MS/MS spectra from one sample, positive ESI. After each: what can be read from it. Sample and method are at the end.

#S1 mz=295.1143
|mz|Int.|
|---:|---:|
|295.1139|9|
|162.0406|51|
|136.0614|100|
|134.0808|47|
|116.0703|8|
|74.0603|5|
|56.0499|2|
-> Fragments: 162.0406 C6H4N5O+, 136.0614 C5H6N5+, 134.0808 C5H12NO3+, 116.0703 C5H10NO2+. Ion C11H15N6O4+, likely [M+H]+ of C11H14N6O4; structure open. Estimated probability 0.99. tR 6.4 min.
Chance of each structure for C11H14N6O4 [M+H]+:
0.21 COC(=O)C(NC(=O)Nc1ncnc2nc[nH]c12)C(C)O (in silico)
0.79 none of these

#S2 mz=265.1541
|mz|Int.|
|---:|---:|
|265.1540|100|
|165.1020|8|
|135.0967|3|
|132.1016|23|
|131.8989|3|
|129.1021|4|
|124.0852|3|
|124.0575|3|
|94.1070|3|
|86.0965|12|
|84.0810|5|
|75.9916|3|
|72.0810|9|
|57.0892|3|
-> Peaks explained: 165.1020 C9H13N2O+, 132.1016 C6H14NO2+, 86.0965 C5H12N+, 72.0810 C4H10N+. The ion is C14H21N2O3+. Estimated probability 0.96. tR 6.4 min.
Chance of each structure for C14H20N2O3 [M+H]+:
0.16 3-methyl-2-[(2-methylphenyl)carbamoylamino]pentanoic acid, CCC(C)C(NC(=O)Nc1ccccc1C)C(=O)O
0.06 Propacetamol, CCN(CC)CC(=O)Oc1ccc(NC(C)=O)cc1
0.78 none of these

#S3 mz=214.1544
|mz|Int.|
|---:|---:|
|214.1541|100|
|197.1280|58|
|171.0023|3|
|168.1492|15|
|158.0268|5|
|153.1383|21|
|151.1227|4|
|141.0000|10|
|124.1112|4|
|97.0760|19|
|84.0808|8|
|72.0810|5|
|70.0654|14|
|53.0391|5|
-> Assigned ions: 197.1280 C10H17N2O2+, 153.1383 C9H17N2+. Ion C10H20N3O2+, likely [M+H]+ of C10H19N3O2; structure open. Estimated probability 0.94. tR 6.4 min.

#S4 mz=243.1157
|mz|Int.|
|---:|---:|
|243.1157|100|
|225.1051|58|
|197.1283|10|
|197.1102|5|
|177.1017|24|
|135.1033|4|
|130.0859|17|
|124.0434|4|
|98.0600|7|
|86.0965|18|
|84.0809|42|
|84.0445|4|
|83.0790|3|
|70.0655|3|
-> Fragment formulas: 225.1051 C11H17N2OS+, 197.1283 C10H17N2O2+, 177.1017 C10H13N2O+, 130.0859 C6H12NO2+, 86.0965 C5H12N+, 84.0809 C5H10N+. The ion is C11H19N2O2S+. Estimated probability 0.96. tR 6.4 min.

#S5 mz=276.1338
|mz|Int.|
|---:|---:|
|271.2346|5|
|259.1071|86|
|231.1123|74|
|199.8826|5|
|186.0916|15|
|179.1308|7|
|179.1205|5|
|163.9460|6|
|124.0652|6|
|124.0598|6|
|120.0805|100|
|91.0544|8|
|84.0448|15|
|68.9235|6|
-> Assigned ions: 259.1071 C14H15N2O3+, 231.1123 C13H15N2O2+, 186.0916 C12H12NO+, 120.0805 C8H10N+. The ion is C14H18N3O3+. Class: Carboxylic acids and derivatives. Estimated probability 1.00. tR 6.5 min.
Chance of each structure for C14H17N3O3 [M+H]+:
0.30 Cyclo(S-Phe-S-Gln), NC(=O)CCC1NC(=O)C(Cc2ccccc2)NC1=O
0.70 none of these

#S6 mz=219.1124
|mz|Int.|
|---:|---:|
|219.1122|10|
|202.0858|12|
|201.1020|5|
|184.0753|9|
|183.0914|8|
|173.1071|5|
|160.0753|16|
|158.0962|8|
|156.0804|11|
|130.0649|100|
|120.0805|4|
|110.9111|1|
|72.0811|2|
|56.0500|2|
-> Main product ions: 202.0858 C12H12NO2+, 184.0753 C12H10NO+, 183.0914 C12H11N2+, 160.0753 C10H10NO+, 156.0804 C11H10N+, 130.0649 C9H8N+. Ion C12H15N2O2+, likely [M+H]+ of C12H14N2O2; structure open. Estimated probability 0.97. tR 6.5 min.
Chance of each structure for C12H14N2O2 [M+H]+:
0.12 2-amino-4-(1H-indol-3-yl)butanoic acid, NC(CCc1c[nH]c2ccccc12)C(=O)O
0.88 none of these

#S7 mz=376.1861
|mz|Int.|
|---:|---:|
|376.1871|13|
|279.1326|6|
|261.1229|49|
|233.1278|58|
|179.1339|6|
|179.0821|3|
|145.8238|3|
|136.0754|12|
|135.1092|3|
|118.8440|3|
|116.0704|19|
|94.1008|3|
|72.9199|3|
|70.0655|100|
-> Fragments: 233.1278 C13H17N2O2+, 70.0655 C4H8N+. Ion C19H26N3O5+, likely [M+H]+ of C19H25N3O5; structure open. Estimated probability 0.97. tR 6.5 min.
Chance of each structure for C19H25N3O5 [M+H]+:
0.46 Pro-Tyr-Pro, O=C(NC(Cc1ccc(O)cc1)C(=O)N1CCCC1C(=O)O)C1CCCN1
0.06 Tyr-Pro-Pro, NC(Cc1ccc(O)cc1)C(=O)N1CCCC1C(=O)N1CCCC1C(=O)O
0.48 none of these

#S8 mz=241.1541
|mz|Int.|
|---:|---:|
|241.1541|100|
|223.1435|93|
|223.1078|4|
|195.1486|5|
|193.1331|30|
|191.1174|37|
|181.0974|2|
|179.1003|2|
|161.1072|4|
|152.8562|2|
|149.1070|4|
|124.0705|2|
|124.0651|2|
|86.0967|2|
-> Assigned ions: 223.1435 C12H19N2O2+, 195.1486 C11H19N2O+, 193.1331 C11H17N2O+, 191.1174 C11H15N2O+, 161.1072 C10H13N2+. Ion C12H21N2O3+, likely [M+H]+ of C12H20N2O3; structure open. Estimated probability 0.75. tR 6.5 min.
Chance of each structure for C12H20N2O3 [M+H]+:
0.16 CCC(C)(O)c1cnc(CC(C)C)c(=O)n1O
0.09 Neohydroxyaspergillic Acid, CC(C)Cc1ncc(C(O)C(C)C)n(O)c1=O
0.04 O=C(O)CCCCN1CC2CCCCN2C1=O
0.71 none of these

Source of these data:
Run type: pooled QC
Method: positive ionization, MS/MS, C18 HPLC-HRMS
Dataset: Comparative metabolomics with Metaboseek reveals functions of peroxisomal alpha-oxidation in C. elegans
Keywords: metabolomics, C. elegans, alpha-oxidation, beta-oxidation, peroxisome, comparative
Repository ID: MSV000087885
